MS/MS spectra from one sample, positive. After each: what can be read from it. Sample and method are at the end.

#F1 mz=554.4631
77.0476 2
81.0700 3
83.0857 5 C6H11+
85.1016 25 C6H13+
87.0441 3
89.0600 100
97.1012 10 C7H13+
99.1171 3
109.1014 4 C8H13+
133.0862 53
177.1124 18
196.9962 5
235.0762 4
273.0276 4
291.1389 3
299.2940 5 C19H39O2+
327.2016 11 C14H31O8+
331.0697 3
341.3066 5
447.3450 4
486.2861 3
537.4370 12 C29H61O8+ loss of NH3
Annotation: C29H64NO8+; most likely C29H60O8 as [M+NH4]+. No structure assigned. Likely class: Organooxygen compounds. RT 694 s.
Candidates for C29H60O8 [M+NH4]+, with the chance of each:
- CCCCCCCCCCCCCCCOCCOCCOCCOCCOCCOCCOCCO (0.48)
- none of these (0.52)

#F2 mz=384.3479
81.0701 18 C6H9+
83.0856 27 C6H11+
85.1013 4 C6H13+
95.0859 19 C7H11+
97.0652 4
97.1013 24 C7H13+
100.0757 6 C5H10NO+
107.0859 4
109.1012 18 C8H13+
111.0807 7 C7H11O+
111.1171 16 C8H15+
114.0916 6 C6H12NO+
121.1010 8 C9H13+
123.1170 5 C9H15+
130.8776 4
135.1169 17 C10H15+
146.1544 5 C8H20NO+
149.1329 8 C11H17+
163.1485 7 C12H19+
179.0570 4
303.3050 23 C22H39+ loss of CH7NO3
321.3154 21 C22H41O+ loss of CH5NO2
338.3418 100 C22H44NO+ loss of CH2O2
Annotation: C23H46NO3+; most likely C23H45NO3 as [M+H]+. No structure assigned. RT 693 s.
Candidates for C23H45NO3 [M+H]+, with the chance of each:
- 23-amino-23-oxotricosanoic acid, NC(=O)CCCCCCCCCCCCCCCCCCCCCC(=O)O (0.14)
- none of these (0.86)

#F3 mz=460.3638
81.0702 5 C6H9+
83.0495 9 C5H7O+
85.0657 2
95.0858 3
97.0648 4
97.1013 4
101.0600 12 C5H9O2+
107.0857 5 C8H11+
109.1013 5 C8H13+
111.0443 56 C6H7O2+
115.0757 30 C6H11O2+
119.0858 100 C9H11+
123.1172 4
129.0549 29 C6H9O3+
135.0806 25 C9H11O+
143.0705 37 C7H11O3+
147.0659 4 C6H11O4+
161.0813 44 C7H13O4+
185.1522 4
243.1951 3
251.2385 3
283.2623 3
415.2116 4
440.0384 2
Annotation: C25H50NO6+; most likely C25H46O6 as [M+NH4]+. No structure assigned. RT 693 s.

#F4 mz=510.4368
83.0858 3
85.1014 16 C6H13+
89.0599 100
97.1013 3
111.1170 3
133.0861 52
177.1125 20
283.1752 21 C12H27O7+
299.2928 2
447.3485 2
493.4106 24 C27H57O7+ loss of NH3
Annotation: C27H60NO7+; most likely C27H56O7 as [M+NH4]+. No structure assigned. RT 694 s.
Candidates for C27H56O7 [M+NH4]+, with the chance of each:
- CCCCCCCCCCCCCCCOCCOCCOCCOCCOCCOCCO (0.50)
- none of these (0.50)

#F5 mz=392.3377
76.0666 4
85.1014 32 C6H13+
89.0600 65
107.0699 7 C4H11O3+
114.8944 5
117.0550 33 C5H9O3+
133.0865 16
151.0968 100 C6H15O4+
161.0812 11 C7H13O4+
179.0921 53 C7H15O5+
Annotation: Tentative composition C21H46NO5+. RT 690 s.

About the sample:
Source given for the study: environmental samples
Acquired on: Q-Exactive
Preparation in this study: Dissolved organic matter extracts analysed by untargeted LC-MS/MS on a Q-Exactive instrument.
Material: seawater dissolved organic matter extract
Method: Q-Exactive LC-MS/MS
Study: DOM Scripps Pier - 02162016
